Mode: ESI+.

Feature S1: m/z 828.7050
507.4392 (rel. 4)[C32H59O4+] 519.4387 (rel. 2)[C33H59O4+] 529.4185 (rel. 3) 531.4398 (rel. 8)[C34H59O4+] 533.4540 (rel. 11)[C34H61O4+] 535.4712 (rel. 3)[C34H63O4+] 543.4428 (rel. 3)[C35H59O4+] 545.4507 (rel. 2) 547.4678 (rel. 3) 555.4340 (rel. 2) 557.4561 (rel. 5)[C36H61O4+] 559.4736 (rel. 2)[C36H63O4+] 561.4838 (rel. 2)[C36H65O4+] 569.4529 (rel. 3)[C37H61O4+] 571.4686 (rel. 6)[C37H63O4+] 573.4850 (rel. 11)[C37H65O4+] 575.5001 (rel. 2)[C37H67O4+] 583.4709 (rel. 2)[C38H63O4+] 585.4866 (rel. 3)[C38H65O4+] 587.4994 (rel. 2)[C38H67O4+] 597.4803 (rel. 2) 599.5007 (rel. 6)[C39H67O4+] 601.5197 (rel. 2)[C39H69O4+] 605.5340 (rel. 2)[C38H71NO4+•] 793.6683 (rel. 2)[C52H89O5+] 810.7657 (rel. 5) 811.6756 (rel. 11)[C52H91O6+] 828.7032 (rel. 100)[precursor]
Which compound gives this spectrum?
Ion formula C52H94NO6+; adduct and structure open. Elutes at 9.6 min.

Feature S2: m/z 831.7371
263.2407 (rel. 2) 313.2726 (rel. 1) 501.4645 (rel. 2) 549.4882 (rel. 61)[C35H65O4+] 551.5026 (rel. 21)[C35H67O4+] 575.5052 (rel. 65)[C37H67O4+] 577.5196 (rel. 35)[C37H69O4+] 603.5362 (rel. 9)[C39H71O4+] 813.7164 (rel. 4) 831.7413 (rel. 100)[precursor]
What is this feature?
C53H99O6+; most likely C53H98O6 as [M+H]+. No structure assigned. Elutes at 10.3 min.

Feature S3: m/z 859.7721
549.4793 (rel. 2) 561.5178 (rel. 3) 562.5289 (rel. 8) 575.4939 (rel. 2) 577.5171 (rel. 81)[C37H69O4+] 579.5447 (rel. 3) 601.5009 (rel. 3) 602.5120 (rel. 2) 603.5337 (rel. 65)[C39H71O4+] 859.7733 (rel. 100)[precursor]
Best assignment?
C55H103O6+; most likely C55H102O6 as [M+H]+. No structure assigned. Class: Glycerolipids. Elutes at 10.6 min.

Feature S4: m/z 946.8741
88.1141 (rel. 3) 547.4743 (rel. 2)[C35H63O4+] 561.4880 (rel. 1)[C36H65O4+] 575.5029 (rel. 12)[C37H67O4+] 577.5214 (rel. 2)[C37H69O4+] 589.5219 (rel. 3)[C38H69O4+] 603.5334 (rel. 12)[C39H71O4+] 605.5504 (rel. 2)[C39H73O4+] 617.5461 (rel. 3)[C40H73O4+] 619.5671 (rel. 2)[C40H75O4+] 631.5624 (rel. 1)[C41H75O4+] 633.5814 (rel. 4)[C41H77O4+] 645.5794 (rel. 4)[C42H77O4+] 647.5963 (rel. 27)[C42H79O4+] 649.6100 (rel. 15)[C42H81O4+] 659.5920 (rel. 2) 661.6125 (rel. 2)[C43H81O4+] 673.6119 (rel. 13)[C44H81O4+] 675.6283 (rel. 4)[C44H83O4+] 687.6223 (rel. 1) 701.6385 (rel. 1) 929.8382 (rel. 1) 929.8687 (rel. 1) 946.8772 (rel. 100)[precursor]
What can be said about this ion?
Ion formula C60H116NO6+; adduct and structure open. Elutes at 11.2 min.

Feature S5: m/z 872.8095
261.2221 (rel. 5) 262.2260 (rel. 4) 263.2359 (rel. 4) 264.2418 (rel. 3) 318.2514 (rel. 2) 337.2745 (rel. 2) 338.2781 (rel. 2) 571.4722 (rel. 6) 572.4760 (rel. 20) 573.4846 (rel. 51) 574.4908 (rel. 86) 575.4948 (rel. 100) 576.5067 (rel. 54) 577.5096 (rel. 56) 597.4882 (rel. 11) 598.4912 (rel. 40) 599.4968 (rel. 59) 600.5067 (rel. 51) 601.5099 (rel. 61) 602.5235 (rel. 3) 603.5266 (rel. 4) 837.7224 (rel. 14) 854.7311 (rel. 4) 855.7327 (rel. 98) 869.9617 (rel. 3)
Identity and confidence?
Unassigned. Elutes at 9.9 min.

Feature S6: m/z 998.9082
599.5024 (rel. 16)[C39H67O4+] 601.5158 (rel. 4)[C39H69O4+] 603.5364 (rel. 2)[C39H71O4+] 627.5364 (rel. 2)[C41H71O4+] 671.5872 (rel. 1) 673.6168 (rel. 1) 675.6096 (rel. 1) 675.6363 (rel. 1) 689.6328 (rel. 1) 699.6229 (rel. 12) 701.6422 (rel. 28)[C46H85O4+] 703.6564 (rel. 3)[C46H87O4+] 963.8983 (rel. 1) 981.8758 (rel. 10) 998.9045 (rel. 100)[precursor]
What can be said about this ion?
Ion formula C64H120NO6+; adduct and structure open. Class: Glycerolipids. Elutes at 11.2 min.

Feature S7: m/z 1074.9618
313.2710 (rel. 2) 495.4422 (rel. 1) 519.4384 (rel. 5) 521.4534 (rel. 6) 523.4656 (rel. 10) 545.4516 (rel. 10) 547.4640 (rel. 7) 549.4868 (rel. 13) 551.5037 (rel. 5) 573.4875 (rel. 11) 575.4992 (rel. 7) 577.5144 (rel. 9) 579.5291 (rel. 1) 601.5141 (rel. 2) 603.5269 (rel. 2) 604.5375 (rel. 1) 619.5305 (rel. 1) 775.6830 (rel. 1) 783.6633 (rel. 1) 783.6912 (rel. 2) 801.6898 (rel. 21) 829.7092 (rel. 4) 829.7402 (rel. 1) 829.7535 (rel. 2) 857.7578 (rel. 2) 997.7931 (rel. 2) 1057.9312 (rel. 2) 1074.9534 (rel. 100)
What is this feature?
Not annotated. Elutes at 10.9 min.

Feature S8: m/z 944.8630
88.1132 (rel. 1) 339.2862 (rel. 1) 573.4869 (rel. 3)[C37H65O4+] 575.4987 (rel. 1) 577.5212 (rel. 2)[C37H69O4+] 587.4965 (rel. 1) 601.5185 (rel. 10)[C39H69O4+] 603.5292 (rel. 4) 605.5391 (rel. 1) 615.5298 (rel. 2) 617.5485 (rel. 4)[C40H73O4+] 619.5699 (rel. 1)[C40H75O4+] 629.5474 (rel. 2)[C41H73O4+] 631.5619 (rel. 4)[C41H75O4+] 633.5959 (rel. 1) 643.5669 (rel. 1)[C42H75O4+] 645.5782 (rel. 22)[C42H77O4+] 647.5900 (rel. 17) 649.5912 (rel. 1) 657.5859 (rel. 1)[C43H77O4+] 659.6013 (rel. 1)[C43H79O4+] 671.5916 (rel. 1) 671.6125 (rel. 1) 673.6115 (rel. 3)[C44H81O4+] 909.8098 (rel. 1) 927.8346 (rel. 4)[C60H111O6+] 944.8587 (rel. 100)[precursor]
Which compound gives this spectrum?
Ion formula C60H114NO6+; adduct and structure open. Elutes at 11.0 min.

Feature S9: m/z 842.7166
187.1485 (rel. 1) 264.2679 (rel. 7)[C18H34N+] 521.4324 (rel. 3) 545.4291 (rel. 3) 545.4551 (rel. 7)[C35H61O4+] 545.4786 (rel. 3)[C32H65O6+] 547.4715 (rel. 16)[C35H63O4+] 571.4511 (rel. 2) 571.4755 (rel. 7)[C37H63O4+] 575.4901 (rel. 1) 575.5070 (rel. 2)[C37H67O4+] 597.4843 (rel. 9)[C39H65O4+] 599.4642 (rel. 1)[C38H63O5+] 599.4884 (rel. 1) 599.5118 (rel. 4) 825.6873 (rel. 3) 825.7134 (rel. 2) 842.7163 (rel. 100)[precursor]
Identity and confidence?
Ion formula C53H96NO6+; adduct and structure open. Elutes at 11.4 min.

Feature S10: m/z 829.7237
137.1337 (rel. 1) 205.1915 (rel. 1) 285.2404 (rel. 1)[C17H33O3+] 313.2769 (rel. 1) 499.4434 (rel. 1) 499.4639 (rel. 1) 517.4605 (rel. 1) 547.4727 (rel. 9)[C35H63O4+] 547.5084 (rel. 1) 549.4696 (rel. 2) 549.4905 (rel. 4)[C35H65O4+] 551.5111 (rel. 1) 563.5026 (rel. 1)[C36H67O4+] 573.4886 (rel. 21)[C37H65O4+] 575.5043 (rel. 8)[C37H67O4+] 589.4769 (rel. 1) 589.5369 (rel. 1) 601.5174 (rel. 11)[C39H69O4+] 717.5963 (rel. 1) 811.6833 (rel. 1) 811.7205 (rel. 9)[C53H95O5+] 829.7220 (rel. 100)[precursor]
What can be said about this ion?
C53H97O6+; most likely C53H96O6 as [M+H]+. No structure assigned. Elutes at 10.1 min.

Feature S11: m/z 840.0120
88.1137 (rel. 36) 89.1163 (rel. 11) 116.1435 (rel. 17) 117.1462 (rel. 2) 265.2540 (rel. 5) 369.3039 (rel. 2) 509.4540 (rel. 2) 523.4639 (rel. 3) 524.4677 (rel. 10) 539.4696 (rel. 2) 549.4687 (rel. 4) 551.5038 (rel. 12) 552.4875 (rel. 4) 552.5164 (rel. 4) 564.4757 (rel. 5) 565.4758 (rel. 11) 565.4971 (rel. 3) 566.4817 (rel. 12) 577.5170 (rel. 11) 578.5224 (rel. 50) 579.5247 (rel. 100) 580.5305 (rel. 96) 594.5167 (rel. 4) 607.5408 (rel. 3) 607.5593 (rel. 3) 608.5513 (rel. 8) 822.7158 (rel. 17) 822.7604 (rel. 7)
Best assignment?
Not annotated. Elutes at 9.7 min.

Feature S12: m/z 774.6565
161.1316 (rel. 4)[C12H17+] 282.2846 (rel. 2) 300.2861 (rel. 2) 501.3920 (rel. 34)[C32H53O4+] 518.4976 (rel. 4) 520.5091 (rel. 33)[C34H66NO2+] 529.4260 (rel. 2) 536.5084 (rel. 4) 538.5250 (rel. 2) 546.5201 (rel. 3) 548.4624 (rel. 2) 551.5024 (rel. 73)[C35H67O4+] 574.4810 (rel. 4)[C36H64NO4+] 756.6756 (rel. 2) 774.6594 (rel. 100)[precursor]
Identity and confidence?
Ion formula C48H88NO6+; adduct and structure open. Class: Glycerolipids. Elutes at 9.5 min.

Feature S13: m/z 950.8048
315.2646 (rel. 1) 339.2902 (rel. 2)[C21H39O3+] 575.4982 (rel. 2) 577.5131 (rel. 2) 601.5145 (rel. 12)[C39H69O4+] 602.5184 (rel. 1) 603.5320 (rel. 7)[C39H71O4+] 604.5327 (rel. 1) 605.5312 (rel. 1)[C42H69O2+] 605.5640 (rel. 1) 627.5432 (rel. 1) 629.5516 (rel. 1)[C41H73O4+] 649.5122 (rel. 1) 651.5322 (rel. 15)[C43H71O4+] 653.5511 (rel. 8)[C43H73O4+] 669.5457 (rel. 1) 677.5450 (rel. 1) 933.7905 (rel. 10)[C61H105O6+] 947.7461 (rel. 1) 950.8098 (rel. 100)[precursor]
What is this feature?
C61H108NO6+; most likely C61H104O6 as [M+NH4]+. No structure assigned. Class: Glycerolipids. Elutes at 10.3 min.

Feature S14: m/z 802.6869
503.4086 (rel. 7)[C32H55O4+] 505.4264 (rel. 13)[C32H57O4+] 507.4409 (rel. 13)[C32H59O4+] 517.4269 (rel. 6)[C33H57O4+] 519.4420 (rel. 3)[C33H59O4+] 520.5096 (rel. 3)[C34H66NO2+] 521.4574 (rel. 2)[C33H61O4+] 522.5233 (rel. 14)[C34H68NO2+] 529.4223 (rel. 4)[C34H57O4+] 531.4422 (rel. 4)[C34H59O4+] 540.5356 (rel. 5)[C34H70NO3+] 543.4401 (rel. 5)[C35H59O4+] 545.4561 (rel. 4)[C35H61O4+] 546.5224 (rel. 2)[C36H68NO2+] 547.4719 (rel. 2)[C35H63O4+] 557.4544 (rel. 2)[C36H61O4+] 559.4717 (rel. 5)[C36H63O4+] 573.4905 (rel. 4)[C37H65O4+] 578.5222 (rel. 4) 579.5262 (rel. 7) 585.4843 (rel. 5)[C38H65O4+] 587.5001 (rel. 4)[C38H67O4+] 599.5007 (rel. 3)[C39H67O4+] 601.5198 (rel. 8)[C39H69O4+] 767.6591 (rel. 2)[C50H87O5+] 784.7527 (rel. 8) 785.6625 (rel. 9)[C50H89O6+] 802.6923 (rel. 100)[precursor]
What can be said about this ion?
Ion formula C50H92NO6+; adduct and structure open. Elutes at 9.5 min.

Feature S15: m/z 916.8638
547.4730 (rel. 2) 549.4844 (rel. 2)[C35H65O4+] 563.5417 (rel. 3) 575.5027 (rel. 6)[C37H67O4+] 577.5165 (rel. 2)[C37H69O4+] 587.5433 (rel. 2) 589.5540 (rel. 15)[C39H73O3+] 591.5709 (rel. 10)[C39H75O3+] 601.5167 (rel. 10) 602.5160 (rel. 2) 603.5325 (rel. 12)[C39H71O4+] 617.5841 (rel. 83)[C41H77O3+] 619.6007 (rel. 65)[C41H79O3+] 629.5435 (rel. 8) 631.5601 (rel. 6) 643.5998 (rel. 26)[C43H79O3+] 645.6149 (rel. 29) 671.6332 (rel. 11) 899.8392 (rel. 25) 916.8565 (rel. 100)
Which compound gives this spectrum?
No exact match. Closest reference: TG 56:2 ([M+NH4]+ 932.8641), shifted by -15.9949 (-O). Likely C59H110O5, observed as [M+NH4]+. The scaffold is a hypothesis. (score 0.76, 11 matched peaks). Elutes at 11.1 min.

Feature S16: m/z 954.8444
203.1792 (rel. 2)[C15H23+] 265.2628 (rel. 1) 269.2237 (rel. 1) 287.2365 (rel. 2)[C20H31O+] 339.2903 (rel. 1)[C21H39O3+] 341.2926 (rel. 2) 369.3273 (rel. 2) 597.4977 (rel. 1) 599.5194 (rel. 1) 603.5394 (rel. 5) 605.5441 (rel. 7) 605.5865 (rel. 1)[C40H77O3+] 607.5410 (rel. 1) 607.5648 (rel. 4)[C39H75O4+] 625.5096 (rel. 6)[C40H67NO4+•] 627.5279 (rel. 2) 631.5488 (rel. 1) 631.5612 (rel. 1) 633.5802 (rel. 19)[C41H77O4+] 653.5477 (rel. 12)[C43H73O4+] 655.5630 (rel. 10)[C43H75O4+] 657.5771 (rel. 1)[C43H77O4+] 659.5953 (rel. 1)[C43H79O4+] 673.5799 (rel. 1)[C43H77O5+] 681.5755 (rel. 1) 937.7709 (rel. 2) 937.8220 (rel. 9)[C61H109O6+] 954.8428 (rel. 100)[precursor]
What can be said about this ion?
Ion formula C61H112NO6+; adduct and structure open. Class: Glycerolipids. Elutes at 10.8 min.

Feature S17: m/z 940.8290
203.1813 (rel. 1) 315.2640 (rel. 1) 339.3027 (rel. 1)[C25H39+] 355.3289 (rel. 1) 565.4917 (rel. 1) 577.5213 (rel. 1)[C37H69O4+] 591.5349 (rel. 10)[C38H71O4+] 593.5460 (rel. 1)[C38H73O4+] 603.5187 (rel. 1) 603.5403 (rel. 2) 605.5579 (rel. 1) 615.5428 (rel. 1) 617.5487 (rel. 2)[C40H73O4+] 619.5609 (rel. 9) 625.5001 (rel. 1) 627.5318 (rel. 3)[C41H71O4+] 639.5070 (rel. 1) 639.5400 (rel. 2) 641.5556 (rel. 11) 643.5536 (rel. 2)[C41H73NO4+•] 645.5744 (rel. 1) 653.5474 (rel. 7)[C43H73O4+] 658.6468 (rel. 1)[C44H84NO2+] 667.5537 (rel. 3)[C43H73NO4+•] 905.7788 (rel. 2) 923.7615 (rel. 1) 923.8056 (rel. 10)[C60H107O6+] 940.8301 (rel. 100)[precursor]
Identity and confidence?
Ion formula C60H110NO6+; adduct and structure open. Elutes at 10.7 min.

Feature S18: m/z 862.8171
563.5376 (rel. 100)[C37H71O3+] 575.5007 (rel. 7) 576.5066 (rel. 10) 577.5156 (rel. 27)[C37H69O4+] 578.5222 (rel. 3) 579.5224 (rel. 3) 589.5538 (rel. 67)[C39H73O3+] 591.5687 (rel. 13)[C39H75O3+] 603.5327 (rel. 12) 604.5378 (rel. 20) 605.5405 (rel. 22)[C38H71NO4+•] 845.7930 (rel. 13)[C55H105O5+] 862.8139 (rel. 53)[precursor]
Annotation?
Precursor ion composition C55H108NO5+; no structure assigned. Elutes at 10.9 min.

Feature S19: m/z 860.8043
240.2694 (rel. 2)[C16H34N+] 268.2994 (rel. 2)[C18H38N+] 561.4855 (rel. 4)[C36H65O4+] 563.5060 (rel. 5)[C36H67O4+] 575.5024 (rel. 76)[C37H67O4+] 577.5175 (rel. 15)[C37H69O4+] 587.4974 (rel. 2) 601.5165 (rel. 3) 603.5324 (rel. 100)[C39H71O4+] 860.7952 (rel. 72)
What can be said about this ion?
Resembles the [M+NH4]+ spectrum of TG O-50:2 (m/z 834.7909); the precursor differs by +C2H2. So [M+NH4]+ of C55H102O5. The formula is firmer than the structure. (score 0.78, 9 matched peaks). Elutes at 10.9 min.

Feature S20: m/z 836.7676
88.1136 (rel. 25) 523.4695 (rel. 3) 549.4836 (rel. 7)[C35H65O4+] 551.5010 (rel. 6)[C35H67O4+] 563.4646 (rel. 4) 577.5159 (rel. 96)[C37H69O4+] 605.5477 (rel. 10)[C39H73O4+] 819.6996 (rel. 5) 836.7554 (rel. 100)
Which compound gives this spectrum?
Ion formula C52H102NO6+; adduct and structure open. Class: Glycerolipids. Elutes at 9.7 min.

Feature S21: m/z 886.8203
268.3005 (rel. 3) 575.5033 (rel. 3) 601.5184 (rel. 100)[C39H69O4+] 603.5339 (rel. 43)[C39H71O4+] 629.5496 (rel. 19)[C41H73O4+] 869.7955 (rel. 3) 886.8185 (rel. 44)[precursor]
What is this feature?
C57H108NO5+; most likely C57H104O5 as [M+NH4]+. No structure assigned. Elutes at 10.9 min.

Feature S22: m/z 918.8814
88.1135 (rel. 5) 549.4810 (rel. 2) 561.5201 (rel. 3) 575.5014 (rel. 14) 577.5175 (rel. 4) 589.5528 (rel. 6)[C39H73O3+] 591.5679 (rel. 10)[C39H75O3+] 603.5339 (rel. 10) 605.5403 (rel. 3) 617.5731 (rel. 6) 619.5988 (rel. 100)[C41H79O3+] 621.6156 (rel. 44)[C41H81O3+] 631.5662 (rel. 5) 633.5771 (rel. 2) 645.6135 (rel. 57)[C43H81O3+] 647.6326 (rel. 45)[C43H83O3+] 673.6481 (rel. 9)[C45H85O3+] 675.6633 (rel. 2) 901.8475 (rel. 18)
What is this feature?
Best ion formula, uncertain: C59H116NO5+. Elutes at 11.4 min.

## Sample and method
Source: Homo sapiens
Material: white adipose tissue
Method: positive ion mode
Dose: 1 uM
Time: 7 days
Data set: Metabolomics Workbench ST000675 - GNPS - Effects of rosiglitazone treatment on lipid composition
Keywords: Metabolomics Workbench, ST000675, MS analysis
